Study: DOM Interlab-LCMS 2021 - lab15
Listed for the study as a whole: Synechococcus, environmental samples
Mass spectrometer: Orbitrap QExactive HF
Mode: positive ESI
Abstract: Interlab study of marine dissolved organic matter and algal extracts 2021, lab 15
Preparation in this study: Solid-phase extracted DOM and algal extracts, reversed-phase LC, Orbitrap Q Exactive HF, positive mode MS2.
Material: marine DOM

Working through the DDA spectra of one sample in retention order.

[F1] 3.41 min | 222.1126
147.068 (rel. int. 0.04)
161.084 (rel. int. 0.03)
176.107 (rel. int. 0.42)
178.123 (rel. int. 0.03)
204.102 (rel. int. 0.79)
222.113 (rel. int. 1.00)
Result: Composition C12H16NO3+; not identified further. Confidence 1.00.
Peak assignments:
  m/z 176.107 C11H14NO+ (loss of CH2O2)
  m/z 204.102 C12H14NO2+ (loss of H2O)
  m/z 222.113 precursor

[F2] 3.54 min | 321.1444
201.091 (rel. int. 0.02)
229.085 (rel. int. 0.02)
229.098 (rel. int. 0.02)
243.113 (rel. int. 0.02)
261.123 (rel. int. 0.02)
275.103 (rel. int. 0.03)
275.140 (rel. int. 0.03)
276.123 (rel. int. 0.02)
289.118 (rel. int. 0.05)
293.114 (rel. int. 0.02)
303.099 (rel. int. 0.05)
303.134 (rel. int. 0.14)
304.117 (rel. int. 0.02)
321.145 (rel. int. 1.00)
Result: Composition C16H21N2O5+; not identified further. Confidence 0.99.
Peak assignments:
  m/z 201.091 C13H13O2+
  m/z 229.098 C13H13N2O2+ (loss of C3H8O3)
  m/z 243.113 C14H15N2O2+ (loss of C2H6O3)
  m/z 275.103 C14H15N2O4+ (loss of C2H6O)
  m/z 275.140 C15H19N2O3+ (loss of CH2O2)
  m/z 276.123 C15H18NO4+ (loss of CH3NO)
  m/z 293.114 C14H17N2O5+ (loss of C2H4)
  m/z 303.134 C16H19N2O4+ (loss of H2O)
  m/z 321.145 precursor

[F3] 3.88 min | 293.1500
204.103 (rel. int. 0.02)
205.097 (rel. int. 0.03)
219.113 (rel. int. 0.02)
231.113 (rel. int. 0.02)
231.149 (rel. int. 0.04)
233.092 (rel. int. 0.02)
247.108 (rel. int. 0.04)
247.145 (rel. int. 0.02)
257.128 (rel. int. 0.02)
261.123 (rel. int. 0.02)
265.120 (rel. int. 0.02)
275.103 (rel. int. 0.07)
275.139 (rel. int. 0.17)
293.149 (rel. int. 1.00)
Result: Composition C15H21N2O4+; not identified further. Confidence 1.00.
Peak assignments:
  m/z 204.103 C12H14NO2+ (loss of C3H7NO2)
  m/z 205.097 C11H13N2O2+ (loss of C4H8O2)
  m/z 219.113 C12H15N2O2+ (loss of C3H6O2)
  m/z 231.113 C13H15N2O2+ (loss of C2H6O2)
  m/z 231.149 C14H19N2O+ (loss of CH2O3)
  m/z 247.108 C13H15N2O3+ (loss of C2H6O)
  m/z 247.145 C14H19N2O2+ (loss of CH2O2)
  m/z 261.123 C14H17N2O3+ (loss of CH4O)
  m/z 265.120 C13H17N2O4+ (loss of C2H4)
  m/z 275.139 C15H19N2O3+ (loss of H2O)
  m/z 293.149 precursor

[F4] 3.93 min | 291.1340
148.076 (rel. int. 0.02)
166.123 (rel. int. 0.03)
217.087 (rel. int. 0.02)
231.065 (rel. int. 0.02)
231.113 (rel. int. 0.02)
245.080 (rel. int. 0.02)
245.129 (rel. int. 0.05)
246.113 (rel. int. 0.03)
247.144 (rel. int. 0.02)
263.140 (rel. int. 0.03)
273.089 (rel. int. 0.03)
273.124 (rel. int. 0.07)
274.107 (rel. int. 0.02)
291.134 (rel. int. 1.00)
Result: Composition C15H19N2O4+; not identified further. Confidence 0.99.
Peak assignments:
  m/z 148.076 C9H10NO+
  m/z 166.123 C10H16NO+
  m/z 217.087 C13H13O3+ (loss of C2H6N2O)
  m/z 231.065 C13H11O4+ (loss of C2H8N2)
  m/z 231.113 C13H15N2O2+ (loss of C2H4O2)
  m/z 245.129 C14H17N2O2+ (loss of CH2O2)
  m/z 246.113 C14H16NO3+ (loss of CH3NO)
  m/z 247.144 C14H19N2O2+ (loss of CO2)
  m/z 263.140 C14H19N2O3+ (loss of CO)
  m/z 273.124 C15H17N2O3+ (loss of H2O)
  m/z 291.134 precursor

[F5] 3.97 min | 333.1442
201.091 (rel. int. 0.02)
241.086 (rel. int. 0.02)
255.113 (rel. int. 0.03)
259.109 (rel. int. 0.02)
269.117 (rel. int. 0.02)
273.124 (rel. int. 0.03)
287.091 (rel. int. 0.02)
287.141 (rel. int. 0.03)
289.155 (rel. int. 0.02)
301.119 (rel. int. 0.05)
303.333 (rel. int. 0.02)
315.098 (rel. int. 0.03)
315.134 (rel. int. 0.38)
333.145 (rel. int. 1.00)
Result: Composition C17H21N2O5+; not identified further. Confidence 1.00.
Peak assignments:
  m/z 201.091 C13H13O2+
  m/z 241.086 C15H13O3+ (loss of C2H8N2O2)
  m/z 259.109 C14H15N2O3+ (loss of C3H6O2)
  m/z 273.124 C15H17N2O3+ (loss of C2H4O2)
  m/z 289.155 C16H21N2O3+ (loss of CO2)
  m/z 301.119 C16H17N2O4+ (loss of CH4O)
  m/z 315.134 C17H19N2O4+ (loss of H2O)
  m/z 333.145 precursor
